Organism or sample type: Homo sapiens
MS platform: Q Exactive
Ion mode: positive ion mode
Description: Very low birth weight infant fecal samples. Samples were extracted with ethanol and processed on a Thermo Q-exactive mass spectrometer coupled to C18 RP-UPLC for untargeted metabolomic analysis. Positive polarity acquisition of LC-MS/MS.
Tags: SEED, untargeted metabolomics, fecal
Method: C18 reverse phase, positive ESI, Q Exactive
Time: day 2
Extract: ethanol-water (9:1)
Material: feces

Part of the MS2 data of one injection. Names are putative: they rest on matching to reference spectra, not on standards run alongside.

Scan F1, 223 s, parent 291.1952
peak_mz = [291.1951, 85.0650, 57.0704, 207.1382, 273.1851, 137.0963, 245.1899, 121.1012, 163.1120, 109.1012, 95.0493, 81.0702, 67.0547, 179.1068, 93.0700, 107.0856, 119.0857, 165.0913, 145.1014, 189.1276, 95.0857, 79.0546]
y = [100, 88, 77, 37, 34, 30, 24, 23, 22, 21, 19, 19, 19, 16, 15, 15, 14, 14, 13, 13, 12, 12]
Ion formula C18H27O3+; adduct and structure open.

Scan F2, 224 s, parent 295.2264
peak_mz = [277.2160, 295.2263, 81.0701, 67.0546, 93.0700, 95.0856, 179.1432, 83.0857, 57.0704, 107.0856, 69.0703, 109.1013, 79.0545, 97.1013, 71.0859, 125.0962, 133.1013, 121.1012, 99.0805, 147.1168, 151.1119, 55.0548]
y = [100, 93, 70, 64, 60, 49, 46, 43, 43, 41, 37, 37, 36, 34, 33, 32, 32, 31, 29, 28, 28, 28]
Ion formula C18H31O3+; adduct and structure open.

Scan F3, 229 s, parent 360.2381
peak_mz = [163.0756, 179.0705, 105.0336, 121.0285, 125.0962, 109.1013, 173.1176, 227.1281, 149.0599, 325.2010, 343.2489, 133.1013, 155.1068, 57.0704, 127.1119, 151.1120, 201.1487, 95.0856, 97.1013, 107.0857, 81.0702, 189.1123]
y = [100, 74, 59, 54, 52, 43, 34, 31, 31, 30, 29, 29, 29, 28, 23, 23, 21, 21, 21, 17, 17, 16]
Ion formula C18H34NO6+; adduct and structure open.

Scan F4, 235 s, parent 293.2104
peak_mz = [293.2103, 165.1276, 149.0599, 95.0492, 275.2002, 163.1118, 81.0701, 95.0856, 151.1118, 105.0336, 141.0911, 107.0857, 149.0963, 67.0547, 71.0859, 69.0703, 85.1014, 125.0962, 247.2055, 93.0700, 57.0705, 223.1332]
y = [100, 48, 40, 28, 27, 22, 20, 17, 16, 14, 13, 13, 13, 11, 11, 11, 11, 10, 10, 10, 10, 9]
Ion formula C18H29O3+; adduct and structure open.

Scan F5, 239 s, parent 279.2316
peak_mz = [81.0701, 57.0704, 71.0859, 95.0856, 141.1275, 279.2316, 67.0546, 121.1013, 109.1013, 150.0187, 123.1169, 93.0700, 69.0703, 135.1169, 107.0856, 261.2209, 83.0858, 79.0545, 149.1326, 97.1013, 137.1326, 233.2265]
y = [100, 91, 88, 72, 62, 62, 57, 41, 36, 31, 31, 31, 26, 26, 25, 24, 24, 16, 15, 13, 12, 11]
Ion formula C18H31O2+; adduct and structure open.

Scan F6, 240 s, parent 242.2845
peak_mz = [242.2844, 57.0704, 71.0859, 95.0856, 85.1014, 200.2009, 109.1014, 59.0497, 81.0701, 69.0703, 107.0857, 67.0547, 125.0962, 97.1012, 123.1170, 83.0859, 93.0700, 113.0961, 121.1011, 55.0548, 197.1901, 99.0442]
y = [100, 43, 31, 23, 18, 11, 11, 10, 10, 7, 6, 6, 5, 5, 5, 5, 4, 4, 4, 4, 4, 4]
Ion formula C16H36N+; adduct and structure open.

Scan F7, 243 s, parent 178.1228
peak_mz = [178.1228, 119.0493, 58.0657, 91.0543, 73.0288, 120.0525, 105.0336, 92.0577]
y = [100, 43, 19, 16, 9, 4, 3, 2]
Ion formula C11H16NO+; adduct and structure open.
Structure candidates for C11H16NO [M]+, most likely first: (2-formylphenyl)methyl-trimethylazanium, C[N+](C)(C)Cc1ccccc1C=O (0.16); trimethyl(phenacyl)azanium, C[N+](C)(C)CC(=O)c1ccccc1 (0.09); (3-formylphenyl)methyl-trimethylazanium, C[N+](C)(C)Cc1cccc(C=O)c1 (0.06); none of these (0.69)

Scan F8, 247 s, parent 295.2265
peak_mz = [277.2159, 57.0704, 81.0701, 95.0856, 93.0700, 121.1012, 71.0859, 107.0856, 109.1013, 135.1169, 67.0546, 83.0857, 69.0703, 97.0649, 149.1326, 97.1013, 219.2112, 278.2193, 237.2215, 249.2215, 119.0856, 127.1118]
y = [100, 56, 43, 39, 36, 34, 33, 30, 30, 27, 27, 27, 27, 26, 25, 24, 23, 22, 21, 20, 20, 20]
Ion formula C18H31O3+; adduct and structure open.

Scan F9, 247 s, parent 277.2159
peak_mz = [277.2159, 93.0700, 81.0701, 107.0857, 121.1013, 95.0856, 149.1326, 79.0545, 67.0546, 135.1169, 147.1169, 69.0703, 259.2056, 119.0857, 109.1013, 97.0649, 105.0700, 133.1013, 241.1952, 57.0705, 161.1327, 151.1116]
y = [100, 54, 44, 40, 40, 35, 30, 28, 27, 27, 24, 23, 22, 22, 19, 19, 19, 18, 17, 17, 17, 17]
Ion formula C18H29O2+; adduct and structure open.

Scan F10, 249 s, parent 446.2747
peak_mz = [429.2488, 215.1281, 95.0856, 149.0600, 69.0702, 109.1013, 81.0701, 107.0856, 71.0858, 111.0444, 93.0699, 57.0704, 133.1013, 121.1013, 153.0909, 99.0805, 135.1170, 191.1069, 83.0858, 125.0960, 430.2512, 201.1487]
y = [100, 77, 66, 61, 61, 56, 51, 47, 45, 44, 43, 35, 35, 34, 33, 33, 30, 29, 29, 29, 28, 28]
Ion formula C22H40NO8+; adduct and structure open.

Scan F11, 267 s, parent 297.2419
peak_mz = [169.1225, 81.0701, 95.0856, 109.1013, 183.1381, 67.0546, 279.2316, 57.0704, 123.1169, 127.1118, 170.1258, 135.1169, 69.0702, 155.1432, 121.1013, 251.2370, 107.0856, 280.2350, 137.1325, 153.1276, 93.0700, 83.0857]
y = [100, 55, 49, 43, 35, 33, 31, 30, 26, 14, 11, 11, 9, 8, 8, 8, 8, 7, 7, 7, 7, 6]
Ion formula C18H33O3+; adduct and structure open.

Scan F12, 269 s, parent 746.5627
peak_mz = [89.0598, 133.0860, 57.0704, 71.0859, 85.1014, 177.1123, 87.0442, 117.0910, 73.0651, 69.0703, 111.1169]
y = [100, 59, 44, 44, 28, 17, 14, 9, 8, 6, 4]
Ion C37H80NO13+, likely [M+NH4]+ of C37H76O13; structure open.
Structure candidates for C37H76O13 [M+NH4]+, most likely first: CCCCCCCCCCCCCOCCOCCOCCOCCOCCOCCOCCOCCOCCOCCOCCOCCO (0.30); CC(C)CCCCCCCCCCOCCOCCOCCOCCOCCOCCOCCOCCOCCOCCOCCOCCO (0.06); none of these (0.64)

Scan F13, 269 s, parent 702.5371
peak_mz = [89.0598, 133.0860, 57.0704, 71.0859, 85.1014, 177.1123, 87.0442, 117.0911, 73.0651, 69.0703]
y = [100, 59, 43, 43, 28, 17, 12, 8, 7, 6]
Ion C35H76NO12+, likely [M+NH4]+ of C35H72O12; structure open. Class: Organooxygen compounds.
Structure candidates for C35H72O12 [M+NH4]+, most likely first: CCCCCCCCCCCCCOCCOCCOCCOCCOCCOCCOCCOCCOCCOCCOCCO (0.30); CC(C)CCCCCCCCCCOCCOCCOCCOCCOCCOCCOCCOCCOCCOCCOCCO (0.08); none of these (0.62)

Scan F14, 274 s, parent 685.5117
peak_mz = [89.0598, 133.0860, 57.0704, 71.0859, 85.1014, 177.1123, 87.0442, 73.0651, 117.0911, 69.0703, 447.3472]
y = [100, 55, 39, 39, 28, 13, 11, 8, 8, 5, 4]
Ion C35H73O12+, likely [M+H]+ of C35H72O12; structure open. Class: Organooxygen compounds.
Structure candidates for C35H72O12 [M+H]+, most likely first: CCCCCCCCCCCCCOCCOCCOCCOCCOCCOCCOCCOCCOCCOCCOCCO (0.30); CC(C)CCCCCCCCCCOCCOCCOCCOCCOCCOCCOCCOCCOCCOCCOCCO (0.09); CCCCCCC(C)CCCCCOCCOCCOCCOCCOCCOCCOCCOCCOCCOCCOCCO (in silico) (0.03); none of these (0.58)

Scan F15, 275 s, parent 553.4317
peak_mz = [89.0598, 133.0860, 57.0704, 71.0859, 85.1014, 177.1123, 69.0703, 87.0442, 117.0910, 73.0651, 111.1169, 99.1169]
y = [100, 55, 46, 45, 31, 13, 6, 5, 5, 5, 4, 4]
Ion C29H61O9+, likely [M+H]+ of C29H60O9; structure open. Class: Organooxygen compounds.
Structure candidates for C29H60O9 [M+H]+, most likely first: CCCCCCCCCCCCCOCCOCCOCCOCCOCCOCCOCCOCCO (0.27); CCCCCCC(C)CCCCCOCCOCCOCCOCCOCCOCCOCCOCCO (in silico) (0.03); none of these (0.70)

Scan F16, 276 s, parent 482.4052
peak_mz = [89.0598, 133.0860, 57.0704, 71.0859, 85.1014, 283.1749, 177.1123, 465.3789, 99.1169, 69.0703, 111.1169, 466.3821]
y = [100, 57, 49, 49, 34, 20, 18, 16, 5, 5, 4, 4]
Ion C25H56NO7+, likely [M+NH4]+ of C25H52O7; structure open.
Structure candidates for C25H52O7 [M+NH4]+, most likely first: CCCCCCCCCCCCCOCCOCCOCCOCCOCCOCCO (0.30); CC(C)CCCCCCCCCCOCCOCCOCCOCCOCCOCCO (0.11); none of these (0.59)

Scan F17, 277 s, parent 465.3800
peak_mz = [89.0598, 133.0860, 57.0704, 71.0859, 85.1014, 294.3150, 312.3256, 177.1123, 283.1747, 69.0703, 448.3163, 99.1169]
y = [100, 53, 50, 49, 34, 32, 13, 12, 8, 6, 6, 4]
Ion C25H53O7+, likely [M+H]+ of C25H52O7; structure open.
Structure candidates for C25H52O7 [M+H]+, most likely first: CCCCCCCCCCCCCOCCOCCOCCOCCOCCOCCO (0.30); CC(C)CCCCCCCCCCOCCOCCOCCOCCOCCOCCO (0.12); none of these (0.58)

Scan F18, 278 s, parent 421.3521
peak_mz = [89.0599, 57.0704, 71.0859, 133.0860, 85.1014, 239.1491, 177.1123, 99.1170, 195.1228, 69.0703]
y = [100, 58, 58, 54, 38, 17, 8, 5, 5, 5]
Level 3: related to the [M+H]+ ion of Laureth-5, CCCCCCCCCCCCOCCOCCOCCOCCOCCO, with +CH2 (+14.0157 Da). Likely C23H48O6, observed as [M+H]+. Most simply one more CH2 (methylated form or homolog), position undetermined. The scaffold is a hypothesis.

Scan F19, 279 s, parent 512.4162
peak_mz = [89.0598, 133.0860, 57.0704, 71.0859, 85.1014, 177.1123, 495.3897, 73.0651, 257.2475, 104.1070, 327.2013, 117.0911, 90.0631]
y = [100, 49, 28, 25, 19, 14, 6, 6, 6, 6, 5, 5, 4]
Ion formula C26H58NO8+; adduct and structure open.

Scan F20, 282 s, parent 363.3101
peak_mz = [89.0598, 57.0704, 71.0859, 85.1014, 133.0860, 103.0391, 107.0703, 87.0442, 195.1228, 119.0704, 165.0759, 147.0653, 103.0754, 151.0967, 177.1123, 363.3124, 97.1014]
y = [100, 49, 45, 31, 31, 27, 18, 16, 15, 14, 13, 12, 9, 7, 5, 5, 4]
Level 3: C20H42O5 | [M+H]+ | 3,6,9,12-Tetraoxatetracosan-1-ol or isomer | CCCCCCCCCCCCOCCOCCOCCOCCO Branching and double-bond position are not determined by this spectrum.

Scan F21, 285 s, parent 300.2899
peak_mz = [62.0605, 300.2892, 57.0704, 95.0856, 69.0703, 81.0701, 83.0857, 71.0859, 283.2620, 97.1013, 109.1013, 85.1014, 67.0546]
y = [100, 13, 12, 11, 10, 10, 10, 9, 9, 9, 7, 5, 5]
[M+H]+, C18H37NO2, CCCCCCCCCCCCCCCC(=O)NCCO, Palmitoylethanolamide [level 2] The spectrum does not place double bonds or branches.

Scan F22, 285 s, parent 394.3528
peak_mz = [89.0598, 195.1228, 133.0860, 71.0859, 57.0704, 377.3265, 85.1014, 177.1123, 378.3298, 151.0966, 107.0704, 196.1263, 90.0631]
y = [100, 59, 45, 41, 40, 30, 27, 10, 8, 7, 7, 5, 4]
Ion C21H48NO5+, likely [M+NH4]+ of C21H44O5; structure open. Class: Organooxygen compounds.
Structure candidates for C21H44O5 [M+NH4]+, most likely first: 2-[2-[2-(2-tridecoxyethoxy)ethoxy]ethoxy]ethanol, CCCCCCCCCCCCCOCCOCCOCCOCCO (0.30); 2-[2-[2-[2-(11-methyldodecoxy)ethoxy]ethoxy]ethoxy]ethanol, CC(C)CCCCCCCCCCOCCOCCOCCOCCO (0.05); none of these (0.65)

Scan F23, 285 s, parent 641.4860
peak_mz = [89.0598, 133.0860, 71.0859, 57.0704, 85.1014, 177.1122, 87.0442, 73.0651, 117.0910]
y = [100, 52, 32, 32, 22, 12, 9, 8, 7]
Ion C33H69O11+, likely [M+H]+ of C33H68O11; structure open.
Structure candidates for C33H68O11 [M+H]+, most likely first: C13-Alcohol-10-ethoxylate, CCCCCCCCCCCCCOCCOCCOCCOCCOCCOCCOCCOCCOCCOCCO (0.30); CC(C)CCCCCCCCCCOCCOCCOCCOCCOCCOCCOCCOCCOCCOCCO (0.07); none of these (0.63)

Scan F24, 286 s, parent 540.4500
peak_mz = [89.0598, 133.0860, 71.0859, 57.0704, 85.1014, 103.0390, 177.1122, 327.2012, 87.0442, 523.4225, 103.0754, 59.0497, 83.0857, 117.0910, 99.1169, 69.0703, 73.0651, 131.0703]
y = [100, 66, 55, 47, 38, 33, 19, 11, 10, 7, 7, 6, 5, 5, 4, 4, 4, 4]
Ion C28H62NO8+, likely [M+NH4]+ of C28H58O8; structure open.
Structure candidates for C28H58O8 [M+NH4]+, most likely first: CCCCCCCCCCCCCCOCCOCCOCCOCCOCCOCCOCCO (0.48); none of these (0.52)

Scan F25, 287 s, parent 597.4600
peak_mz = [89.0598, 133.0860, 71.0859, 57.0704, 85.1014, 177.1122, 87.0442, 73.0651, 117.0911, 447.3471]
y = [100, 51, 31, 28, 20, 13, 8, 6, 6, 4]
Ion C31H65O10+, likely [M+H]+ of C31H64O10; structure open.
Structure candidates for C31H64O10 [M+H]+, most likely first: CCCCCCCCCCCCCOCCOCCOCCOCCOCCOCCOCCOCCOCCO (0.29); CC(C)CCCCCCCCCCOCCOCCOCCOCCOCCOCCOCCOCCOCCO (0.06); CCCCCCCCCCC(C)COCCOCCOCCOCCOCCOCCOCCOCCOCCO (0.03); none of these (0.62)
